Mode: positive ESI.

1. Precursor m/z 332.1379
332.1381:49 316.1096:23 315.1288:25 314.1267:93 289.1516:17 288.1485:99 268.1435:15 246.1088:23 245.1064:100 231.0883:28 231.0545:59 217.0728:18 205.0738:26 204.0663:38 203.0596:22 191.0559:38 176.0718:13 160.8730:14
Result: Likely formula C17H18FN3O3 ([M+H]+, ion C17H19FN3O3+). Likely class: Quinolines and derivatives. RT = 3.1 min.
Peak formulas, by exact mass: m/z 204.0663 C11H10NO3+; m/z 231.0545 C12H8FN2O2+; m/z 288.1485 C16H19FN3O+; m/z 314.1267 C17H17FN3O2+; m/z 316.1096 C16H15FN3O3+; m/z 332.1381 C17H19FN3O3+ precursor

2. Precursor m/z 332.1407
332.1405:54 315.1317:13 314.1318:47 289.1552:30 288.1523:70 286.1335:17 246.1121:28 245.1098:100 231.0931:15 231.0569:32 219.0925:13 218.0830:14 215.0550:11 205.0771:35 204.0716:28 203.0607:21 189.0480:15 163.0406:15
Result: Likely formula C17H18FN3O3 ([M+H]+, ion C17H19FN3O3+). Likely class: Quinolines and derivatives. RT = 3.1 min.
Peak formulas, by exact mass: m/z 163.0406 C9H7O3+; m/z 218.0830 C12H12NO3+; m/z 231.0569 C12H8FN2O2+; m/z 286.1335 C16H17FN3O+; m/z 288.1523 C16H19FN3O+; m/z 314.1318 C17H17FN3O2+; m/z 332.1405 C17H19FN3O3+ precursor

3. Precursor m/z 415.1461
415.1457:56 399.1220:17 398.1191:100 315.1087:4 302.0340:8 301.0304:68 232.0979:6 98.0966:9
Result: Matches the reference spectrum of flecainide. Formula C17H20F6N2O3, ion [M+H]+, structure FC(F)(F)COc1ccc(OCC(F)(F)F)c(C(=O)NCC2CCCCN2)c1. Compound class: Benzenoids > Benzene and substituted derivatives. RT = 3.2 min.
Peak formulas, by exact mass: m/z 232.0979 C8H14F4NO2+; m/z 301.0304 C11H7F6O3+ (piece *C(=O)c1cc(OCC(F)(F)F)ccc1OCC(F)(F)F); m/z 398.1191 C17H18F6NO3+; m/z 415.1457 C17H21F6N2O3+ precursor

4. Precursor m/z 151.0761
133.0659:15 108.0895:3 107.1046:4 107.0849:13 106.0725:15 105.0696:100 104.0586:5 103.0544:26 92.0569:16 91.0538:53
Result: Likely formula C9H10O2 ([M+H]+, ion C9H11O2+). Likely class: Benzene and substituted derivatives. RT = 3.5 min.
Peak formulas, by exact mass: m/z 91.0538 C7H7+; m/z 103.0544 C8H7+; m/z 105.0696 C8H9+; m/z 107.0849 C8H11+; m/z 133.0659 C9H9O+
Ranked candidates for C9H10O2 [M+H]+: 3,5-dimethylbenzoic acid, Cc1cc(C)cc(C(=O)O)c1, p=0.12; 3,4-Dimethylbenzoic acid, Cc1ccc(C(=O)O)cc1C, p=0.05; 2,4-dimethylbenzoic acid, Cc1ccc(C(=O)O)c(C)c1, p=0.04; not listed, p=0.79

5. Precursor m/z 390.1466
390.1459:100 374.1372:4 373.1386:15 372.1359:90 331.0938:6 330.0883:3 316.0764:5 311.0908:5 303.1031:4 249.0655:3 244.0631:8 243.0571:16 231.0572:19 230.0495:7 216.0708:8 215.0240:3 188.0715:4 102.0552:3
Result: Likely formula C19H20FN3O5 ([M+H]+, ion C19H21FN3O5+). Likely class: Quinolines and derivatives. RT = 3.7 min.
Peak formulas, by exact mass: m/z 231.0572 C12H8FN2O2+; m/z 303.1031 C17H16FO4+; m/z 311.0908 C18H15O5+; m/z 372.1359 C19H19FN3O4+; m/z 390.1459 C19H21FN3O5+ precursor
Ranked candidates for C19H20FN3O5 [M+H]+: COC(=O)N1CCN(c2cc3c(cc2F)c(=O)c(C(=O)O)cn3C2CC2)CC1, p=0.16; not listed, p=0.84

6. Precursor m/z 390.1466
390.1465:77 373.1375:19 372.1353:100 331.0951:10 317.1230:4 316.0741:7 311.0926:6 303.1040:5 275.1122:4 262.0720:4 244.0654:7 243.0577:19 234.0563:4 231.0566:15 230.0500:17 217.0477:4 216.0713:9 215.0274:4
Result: Likely formula C19H20FN3O5 ([M+H]+, ion C19H21FN3O5+). Likely class: Quinolines and derivatives. RT = 4.2 min.
Peak formulas, by exact mass: m/z 231.0566 C12H8FN2O2+; m/z 262.0720 C13H12NO5+; m/z 303.1040 C17H16FO4+; m/z 311.0926 C18H15O5+; m/z 316.0741 C15H11FN3O4+; m/z 331.0951 C18H16FO5+; m/z 372.1353 C19H19FN3O4+; m/z 390.1465 C19H21FN3O5+ precursor
Ranked candidates for C19H20FN3O5 [M+H]+: COC(=O)N1CCN(c2cc3c(cc2F)c(=O)c(C(=O)O)cn3C2CC2)CC1, p=0.16; not listed, p=0.84

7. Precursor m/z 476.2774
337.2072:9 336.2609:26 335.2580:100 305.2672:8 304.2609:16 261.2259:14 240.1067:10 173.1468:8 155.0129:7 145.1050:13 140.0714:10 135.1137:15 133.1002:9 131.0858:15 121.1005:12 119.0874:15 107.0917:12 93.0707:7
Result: LPE 18:3, C23H42NO7P, [M+H]+; lysophosphatidylethanolamine by its class-specific fragments. RT = 5.2 min.
Peak formulas, by exact mass: m/z 93.0707 C7H9+; m/z 121.1005 C9H13+; m/z 131.0858 C10H11+; m/z 133.1002 C10H13+; m/z 140.0714 C7H10NO2+; m/z 305.2672 C17H37O4+; m/z 335.2580 C21H35O3+

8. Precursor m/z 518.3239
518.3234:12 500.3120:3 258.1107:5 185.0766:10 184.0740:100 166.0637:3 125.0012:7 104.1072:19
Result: [M+H]+ of LPC 18:3, C26H48NO7P (rule-based lipid annotation). Double-bond position and branching are not determined. RT = 5.2 min.
Peak formulas, by exact mass: m/z 104.1072 C5H14NO+; m/z 125.0012 C2H6O4P+; m/z 518.3234 C26H49NO7P+ precursor

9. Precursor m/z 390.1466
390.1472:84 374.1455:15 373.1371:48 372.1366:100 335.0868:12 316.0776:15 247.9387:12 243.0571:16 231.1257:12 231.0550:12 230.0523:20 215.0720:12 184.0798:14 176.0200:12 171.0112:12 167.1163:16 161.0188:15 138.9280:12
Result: Formula only (level 4): ion C15H17FN9O3+; adduct uncertain. RT = 5.3 min.
Peak formulas, by exact mass: m/z 372.1366 C15H15FN9O2+; m/z 390.1472 C15H17FN9O3+ precursor

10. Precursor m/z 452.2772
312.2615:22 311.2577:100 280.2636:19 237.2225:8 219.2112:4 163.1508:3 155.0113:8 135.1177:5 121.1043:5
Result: lysophosphatidylethanolamine; LPE 16:1; C21H42NO7P; [M+H]+. RT = 5.3 min.
Peak formulas, by exact mass: m/z 135.1177 C10H15+; m/z 237.2225 C16H29O+; m/z 280.2636 C18H34NO+; m/z 311.2577 C19H35O3+

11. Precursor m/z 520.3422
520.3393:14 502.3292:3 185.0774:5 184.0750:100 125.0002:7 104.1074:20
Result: lysophosphatidylcholine; LPC 18:2; C26H50NO7P; [M+H]+. RT = 5.7 min.
Peak formulas, by exact mass: m/z 104.1074 C5H14NO+; m/z 125.0002 C2H6O4P+; m/z 520.3393 C26H51NO7P+ precursor

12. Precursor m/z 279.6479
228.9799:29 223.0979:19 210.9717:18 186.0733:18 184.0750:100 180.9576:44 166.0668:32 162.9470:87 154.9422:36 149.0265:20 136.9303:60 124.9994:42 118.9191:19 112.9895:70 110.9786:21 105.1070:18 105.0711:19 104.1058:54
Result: Not annotated. RT = 5.7 min

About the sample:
Source: Homo sapiens
MS platform: maXis
This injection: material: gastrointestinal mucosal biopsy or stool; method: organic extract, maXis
Dataset: Human dataset
Repository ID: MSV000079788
